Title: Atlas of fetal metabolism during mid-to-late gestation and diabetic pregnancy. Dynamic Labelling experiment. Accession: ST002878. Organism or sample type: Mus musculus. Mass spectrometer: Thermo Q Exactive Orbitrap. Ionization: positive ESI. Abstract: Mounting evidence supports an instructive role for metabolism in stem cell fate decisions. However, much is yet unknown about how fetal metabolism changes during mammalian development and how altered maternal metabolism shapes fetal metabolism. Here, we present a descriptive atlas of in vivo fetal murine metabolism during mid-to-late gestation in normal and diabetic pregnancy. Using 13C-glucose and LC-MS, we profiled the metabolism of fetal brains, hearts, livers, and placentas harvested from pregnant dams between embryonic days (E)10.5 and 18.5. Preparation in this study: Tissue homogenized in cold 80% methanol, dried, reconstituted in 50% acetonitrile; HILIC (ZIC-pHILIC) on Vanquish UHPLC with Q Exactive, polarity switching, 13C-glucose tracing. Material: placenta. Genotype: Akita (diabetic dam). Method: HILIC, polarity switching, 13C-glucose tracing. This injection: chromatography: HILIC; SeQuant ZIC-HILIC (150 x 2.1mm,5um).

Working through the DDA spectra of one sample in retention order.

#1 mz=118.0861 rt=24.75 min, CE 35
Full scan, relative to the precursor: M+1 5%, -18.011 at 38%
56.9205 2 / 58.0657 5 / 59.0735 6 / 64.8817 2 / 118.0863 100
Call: The ion is C5H12NO2+. (p = 1.00).
Peak assignments: 118.0863: precursor; 58.0657: C3H8N+ (C2H4O2 lost)

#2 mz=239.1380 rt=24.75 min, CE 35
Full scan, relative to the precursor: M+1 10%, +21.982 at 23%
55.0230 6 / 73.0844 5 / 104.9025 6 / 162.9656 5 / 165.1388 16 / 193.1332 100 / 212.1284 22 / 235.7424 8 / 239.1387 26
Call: The ion is C12H19N2O3+. (p = 0.98).
Peak assignments: 239.1387: precursor; 212.1284: C11H18NO3+ (HCN lost); 193.1332: C11H17N2O+ (CH2O2 lost); 165.1388: C10H17N2+ (C2H2O3 lost)
Ranked candidates for C12H18N2O3 [M+H]+: 0.04 O=C(O)C1C2CNCC(C2)C2CCCC(=O)N21; 0.04 2-amino-6-(2-formyl-5-methylpyrrol-1-yl)hexanoic acid, Cc1ccc(C=O)n1CCCCC(N)C(=O)O (in silico); 0.03 O=C(O)C1CC2(CN1)CC1(CCCC1)NC2=O; 0.89 not listed

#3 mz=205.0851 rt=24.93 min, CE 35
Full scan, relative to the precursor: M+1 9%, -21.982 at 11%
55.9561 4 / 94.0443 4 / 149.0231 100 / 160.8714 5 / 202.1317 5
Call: The ion is C12H13O3+. (p = 0.92).
Peak assignments: 149.0231: C8H5O3+ (C4H8 lost)

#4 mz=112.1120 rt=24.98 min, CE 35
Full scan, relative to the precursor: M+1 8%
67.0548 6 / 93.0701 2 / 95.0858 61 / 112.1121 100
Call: The ion is C7H14N+. (p = 1.00).
Peak assignments: 112.1121: precursor; 95.0858: C7H11+ (NH3 lost); 67.0548: C5H7+ (C2H7N lost)

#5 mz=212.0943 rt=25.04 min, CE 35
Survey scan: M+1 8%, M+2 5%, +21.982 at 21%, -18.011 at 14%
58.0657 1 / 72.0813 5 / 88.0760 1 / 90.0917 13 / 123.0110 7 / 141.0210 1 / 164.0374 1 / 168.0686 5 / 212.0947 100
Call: The ion is C7H18NO4S+. Class: Organic sulfonic acids and derivatives. (p = 1.00).
Peak assignments: 212.0947: precursor; 168.0686: C5H14NO3S+ (C2H4O lost); 164.0374: C5H10NO3S+ (C2H8O lost); 141.0210: C3H9O4S+ (C4H9N lost); 123.0110: C3H7O3S+ (C4H11NO lost); 90.0917: C4H12NO+ (C3H6O3S lost); 88.0760: C4H10NO+ (C3H8O3S lost); 72.0813: C4H10N+ (C3H8O4S lost); 58.0657: C3H8N+ (C4H10O4S lost)

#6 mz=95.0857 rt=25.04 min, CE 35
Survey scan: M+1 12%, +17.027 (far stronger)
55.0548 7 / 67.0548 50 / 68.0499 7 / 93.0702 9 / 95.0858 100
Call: The ion is C7H11+. (p = 0.99).
Peak assignments: 95.0858: precursor; 67.0548: C5H7+ (C2H4 lost); 55.0548: C4H7+ (C3H4 lost)

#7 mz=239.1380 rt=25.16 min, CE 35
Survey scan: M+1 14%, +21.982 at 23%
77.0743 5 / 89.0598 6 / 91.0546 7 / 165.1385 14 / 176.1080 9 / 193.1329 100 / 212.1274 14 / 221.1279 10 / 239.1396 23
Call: The ion is C12H19N2O3+. Class: Carboxylic acids and derivatives. (p = 0.98).
Peak assignments: 239.1396: precursor; 221.1279: C12H17N2O2+ (H2O lost); 212.1274: C11H18NO3+ (HCN lost); 193.1329: C11H17N2O+ (CH2O2 lost); 165.1385: C10H17N2+ (C2H2O3 lost); 91.0546: C7H7+ (C5H12N2O3 lost)
Ranked candidates for C12H18N2O3 [M+H]+: 0.04 O=C(O)C1C2CNCC(C2)C2CCCC(=O)N21; 0.04 2-amino-6-(2-formyl-5-methylpyrrol-1-yl)hexanoic acid, Cc1ccc(C=O)n1CCCCC(N)C(=O)O (in silico); 0.03 O=C(O)C1CC2(CN1)CC1(CCCC1)NC2=O; 0.89 not listed

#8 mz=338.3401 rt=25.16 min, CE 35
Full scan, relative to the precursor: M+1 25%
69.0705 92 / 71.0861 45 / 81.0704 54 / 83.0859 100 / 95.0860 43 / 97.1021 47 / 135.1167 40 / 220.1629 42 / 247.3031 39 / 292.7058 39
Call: The ion is C22H44NO+. (p = 0.95).
Peak assignments: 135.1167: C10H15+; 97.1021: C7H13+; 95.0860: C7H11+; 83.0859: C6H11+; 81.0704: C6H9+; 71.0861: C5H11+; 69.0705: C5H9+
